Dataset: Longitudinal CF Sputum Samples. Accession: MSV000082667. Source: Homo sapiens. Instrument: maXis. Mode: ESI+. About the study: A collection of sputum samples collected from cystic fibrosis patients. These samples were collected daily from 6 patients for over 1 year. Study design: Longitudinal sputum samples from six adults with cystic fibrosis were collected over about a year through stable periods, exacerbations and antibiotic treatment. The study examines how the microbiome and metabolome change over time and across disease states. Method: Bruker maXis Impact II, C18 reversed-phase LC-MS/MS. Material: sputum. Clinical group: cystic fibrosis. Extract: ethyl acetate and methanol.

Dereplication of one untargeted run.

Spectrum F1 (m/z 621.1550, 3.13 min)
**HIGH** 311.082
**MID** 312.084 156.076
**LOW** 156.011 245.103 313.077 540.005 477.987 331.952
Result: The ion is C24H29N8O8S2+. Likely class: Benzene and substituted derivatives. Confidence 0.99.
Peaks: 156.011: C6H6NO2S+; 156.076: C6H10N3O2+

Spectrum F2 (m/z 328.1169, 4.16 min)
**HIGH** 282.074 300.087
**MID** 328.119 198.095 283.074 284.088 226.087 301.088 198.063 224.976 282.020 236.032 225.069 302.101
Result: Ion C18H18NO5+, likely [M+H]+ of C18H17NO5; structure open. Confidence 0.91.
Peaks: 226.087: C14H12NO2+ (C4H6O3 lost); 282.074: C16H12NO4+ (C2H6O lost); 284.088: C16H14NO4+ (C2H4O lost); 300.087: C16H14NO5+ (C2H4 lost); 302.101: C16H16NO5+ (C2H2 lost); 328.119: precursor

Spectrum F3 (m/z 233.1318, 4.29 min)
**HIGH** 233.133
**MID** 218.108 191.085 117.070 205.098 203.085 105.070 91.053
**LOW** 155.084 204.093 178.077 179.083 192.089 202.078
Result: The ion is C18H17+. Likely class: Dibenzocycloheptenes. Confidence 1.00.
Peaks: 91.053: C7H7+ (C11H10 lost); 105.070: C8H9+ (C10H8 lost); 117.070: C9H9+ (C9H8 lost); 155.084: C12H11+ (C6H6 lost); 191.085: C15H11+ (C3H6 lost); 203.085: C16H11+ (C2H6 lost); 233.133: precursor

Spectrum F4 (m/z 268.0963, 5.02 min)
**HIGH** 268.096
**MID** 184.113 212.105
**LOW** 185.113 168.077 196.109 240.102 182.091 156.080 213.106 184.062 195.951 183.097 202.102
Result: The ion is C16H14NO3+. Confidence 0.99.
Peaks: 156.080: C11H10N+ (C5H4O3 lost); 184.113: C13H14N+ (C3O3 lost); 212.105: C14H14NO+ (C2O2 lost); 240.102: C15H14NO2+ (CO lost); 268.096: precursor
Structure candidates for C16H15NO4 [M+H-H2O]+, most likely first: Coumarin 343, O=C(O)c1cc2cc3c4c(c2oc1=O)CCCN4CCC3 (0.30); not listed (0.70)

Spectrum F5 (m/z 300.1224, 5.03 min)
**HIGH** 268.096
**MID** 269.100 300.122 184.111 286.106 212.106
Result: Ion C17H18NO4+, likely [M+H]+ of C17H17NO4; structure open. Likely class: Coumarins and derivatives. Confidence 1.00.
Peaks: 184.111: C13H14N+ (C4H4O4 lost); 212.106: C14H14NO+ (C3H4O3 lost); 268.096: C16H14NO3+ (CH4O lost); 286.106: C16H16NO4+ (CH2 lost); 300.122: precursor
Structure candidates for C17H17NO4 [M+H]+, most likely first: COC(=O)c1cc2cc3c4c(c2oc1=O)CCCN4CCC3 (in silico) (0.20); not listed (0.80)

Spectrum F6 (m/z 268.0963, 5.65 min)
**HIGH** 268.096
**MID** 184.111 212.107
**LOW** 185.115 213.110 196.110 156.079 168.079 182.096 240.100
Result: The ion is C16H14NO3+. Likely class: Coumarins and derivatives. Possibly formed in the source. Confidence 0.99.
Peaks: 156.079: C11H10N+ (C5H4O3 lost); 184.111: C13H14N+ (C3O3 lost); 196.110: C14H14N+ (C2O3 lost); 212.107: C14H14NO+ (C2O2 lost); 268.096: precursor

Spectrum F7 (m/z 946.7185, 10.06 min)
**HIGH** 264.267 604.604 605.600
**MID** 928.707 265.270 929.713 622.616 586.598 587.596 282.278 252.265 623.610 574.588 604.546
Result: Ion C52H100NO13+, likely [M+H]+ of C52H99NO13; structure open. Likely class: Sphingolipids. Confidence 0.91.
Peaks: 264.267: C18H34N+; 282.278: C18H36NO+; 574.588: C39H76NO+; 604.546: C35H74NO6+; 604.604: C40H78NO2+; 622.616: C40H80NO3+; 928.707: C52H98NO12+ (H2O lost)

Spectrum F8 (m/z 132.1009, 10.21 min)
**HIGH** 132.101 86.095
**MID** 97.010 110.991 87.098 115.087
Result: Ion C6H14NO2+, likely [M+H]+ of C6H13NO2; structure open. Likely class: Carboxylic acids and derivatives. Confidence 0.93.
Peaks: 86.095: C5H12N+ (CH2O2 lost); 132.101: precursor
Structure candidates for C6H13NO2 [M+H]+, most likely first: Leucine, CC(C)CC(N)C(=O)O (0.37); not listed (0.63)
